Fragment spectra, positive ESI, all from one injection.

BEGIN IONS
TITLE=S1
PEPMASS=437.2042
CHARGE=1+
86.0602 2
91.0564 3
110.0748 3
136.0756 25 C8H10NO+
156.0798 2
185.0879 3
203.1024 100 C8H15N2O4+
204.1042 7
207.1119 15 C11H15N2O2+
235.1090 5
251.1539 2
259.0920 2
366.1710 4
END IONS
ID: Likely formula C20H28N4O7 ([M+H]+, ion C20H29N4O7+). Class: Polypeptides. (p = 0.92). Observed at 37 s.
Structure candidates for C20H28N4O7 [M+H]+, most likely first: CC(N)C(=O)NC(Cc1ccc(O)cc1)C(=O)N1CCCC1C(=O)NC(CO)C(=O)O (in silico) (0.21); none of these (0.79)

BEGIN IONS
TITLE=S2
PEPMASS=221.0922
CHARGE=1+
75.0235 4
75.0550 5 C2H7N2O+
82.0278 5 C4H4NO+
85.0300 4
88.0845 5
90.0553 18 C3H8NO2+
114.0269 6
114.0608 7
115.0896 4
116.0698 5 C5H10NO2+
120.0592 8
120.0802 6 C8H10N+
121.0738 5
128.0486 6 C9H6N+ (C2H7NO3 lost)
129.8538 5
130.0662 32
132.0429 34 C8H6NO+ (C3H7NO2 lost)
133.0454 11
136.0725 4
140.0495 6 C10H6N+ (CH7NO3 lost)
142.0802 8
148.0499 4
157.0766 19 C10H9N2+ (CH2O2 + H2O lost)
158.0600 38 C10H8NO+ (CH5NO2 lost)
158.1382 5
159.0021 4
159.0696 6
163.1140 5
166.1147 6
175.0870 100 C10H11N2O+ (CH2O2 lost)
176.0850 10
184.0961 8
197.1014 14
202.1077 9
202.7659 4
221.0916 31 precursor
END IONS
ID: Likely formula C11H12N2O3 ([M+H]+, ion C11H13N2O3+). (p = 0.92). Observed at 36 s.
Structure candidates for C11H12N2O3 [M+H]+, most likely first: Oxindolylalanine, NC(CC1C(=O)Nc2ccccc21)C(=O)O (0.52); 2-(3-amino-2-oxo-3,4-dihydro-1H-quinolin-4-yl)acetic acid, NC1C(=O)Nc2ccccc2C1CC(=O)O (0.04); none of these (0.44)

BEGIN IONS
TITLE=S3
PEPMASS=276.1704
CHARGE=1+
84.0793 14 C5H10N+
85.0421 4
86.0964 16 C5H12N+
91.0543 41 C7H7+
95.0500 7 C6H7O+
97.0246 4
110.0712 4 C5H8N3+
113.0346 10 C4H5N2O2+
116.0714 46 C5H10NO2+
119.0465 10 C6H5N3+•
120.0808 31 C8H10N+
121.0800 9
129.1013 6 C6H13N2O+
130.0659 5 C9H8N+
132.0588 6
136.0761 100 C8H10NO+
137.0764 4
147.0479 4
148.0577 4
158.0843 4
169.0908 4
173.0993 6
175.0879 29
177.0964 6
186.1297 16
199.1068 4
203.0755 5
214.1275 7
231.1479 25 C14H19N2O+ (CH3NO lost)
247.1008 4
254.0800 6
259.1443 77 C15H19N2O2+ (NH3 lost)
260.1513 23 C15H20N2O2+•
264.0973 4
272.1479 5
276.1693 91 precursor
END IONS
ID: Ion formula C15H22N3O2+; adduct and structure open. Class: Carboxylic acids and derivatives. (p = 0.99). Observed at 41 s.
Structure candidates for C15H21N3O2 [M+H]+, most likely first: 3-(4-aminobutyl)-6-benzylpiperazine-2,5-dione, NCCCCC1NC(=O)C(Cc2ccccc2)NC1=O (0.22); CC(C)C1(C)N=C(C(N)Cc2ccc(O)cc2)NC1=O (0.06); none of these (0.72)

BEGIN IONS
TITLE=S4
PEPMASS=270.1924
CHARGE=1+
84.0431 3
84.0802 4 C5H10N+
86.0950 8 C5H12N+
88.0977 2
98.0596 12 C5H8NO+
99.0641 3
110.0591 2 C6H8NO+
110.0710 2
112.0861 5 C5H10N3+
113.0581 2
113.1063 4 C6H13N2+
115.0818 2
121.0761 3 C7H9N2+
127.0845 3
136.0606 3 C5H6N5+
141.1044 8
143.1164 2
149.0351 2
164.0779 2
166.1222 5 C10H16NO+
167.1144 3
171.1192 2
182.1595 2
183.1200 2
183.1498 40 C10H19N2O+ (C2H5N3O lost)
194.0881 2
210.1556 4
211.1443 48 C11H19N2O2+ (CH5N3 lost)
212.1474 8
214.0966 2
219.0706 2
244.1520 2
253.1575 7
254.1527 2
257.0797 2
270.1937 100 precursor
END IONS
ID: Likely formula C12H23N5O2 ([M+H]+, ion C12H24N5O2+). Class: Carboxylic acids and derivatives. (p = 0.93). Observed at 46 s.
Structure candidates for C12H23N5O2 [M+H]+, most likely first: cyclo(L-Leu-Arg), CC(C)CC1NC(=O)C(CCCNC(=N)N)NC1=O (0.49); CCC(C)C1NC(=O)C(CCCNC(=N)N)NC1=O (in silico) (0.08); none of these (0.43)

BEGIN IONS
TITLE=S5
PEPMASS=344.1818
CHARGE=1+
84.0444 12 C4H6NO+
86.0964 12 C5H12N+
88.0391 4 C3H6NO2+
102.0550 13 C4H8NO2+
110.0690 6
112.0863 4
116.0705 4
118.0865 72 C5H12NO2+
119.0908 4
127.0848 7
129.1020 11 C6H13N2O+
152.0470 3
155.0805 6 C7H11N2O2+
169.0978 4 C8H13N2O2+
169.1328 5 C9H17N2O+
171.1116 4
181.0975 48 C9H13N2O2+
182.0994 12
185.1646 12 C10H21N2O+
187.1079 30 C8H15N2O3+
189.1221 3
199.1089 6
209.0929 100 C10H13N2O3+
210.0964 11
213.1614 11
215.1394 39 C10H19N2O3+
216.1381 6 C14H18NO+
224.0741 4
230.1157 3
233.1152 5
244.1283 17 C10H18N3O4+
245.1270 3
246.1842 4
280.1621 5
326.1724 24 C15H24N3O5+ (H2O lost)
344.1799 8 precursor
END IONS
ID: Likely formula C15H25N3O6 ([M+H]+, ion C15H26N3O6+). (p = 0.91). Observed at 33 s.
Structure candidates for C15H25N3O6 [M+H]+, most likely first: Glu-Pro-Val, CC(C)C(NC(=O)C1CCCN1C(=O)C(N)CCC(=O)O)C(=O)O (0.55); Glu-Val-Pro, CC(C)C(NC(=O)C(N)CCC(=O)O)C(=O)N1CCCC1C(=O)O (0.04); none of these (0.41)

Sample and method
Source given for the study: Homo sapiens
Instrument: maXis
Preparation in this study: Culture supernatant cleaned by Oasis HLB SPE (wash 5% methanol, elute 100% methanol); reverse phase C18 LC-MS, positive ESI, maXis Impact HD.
This injection: medium: reinforced clostridial medium; extract: SPE, 100% methanol elution; method: C18 reverse phase, positive ESI, maXis Impact HD; setting: anaerobic; strain: Enterococcus faecium TX0133a04; material: culture supernatant
Title: HMP cultures full set
Keywords: bacteria, cultures, gut
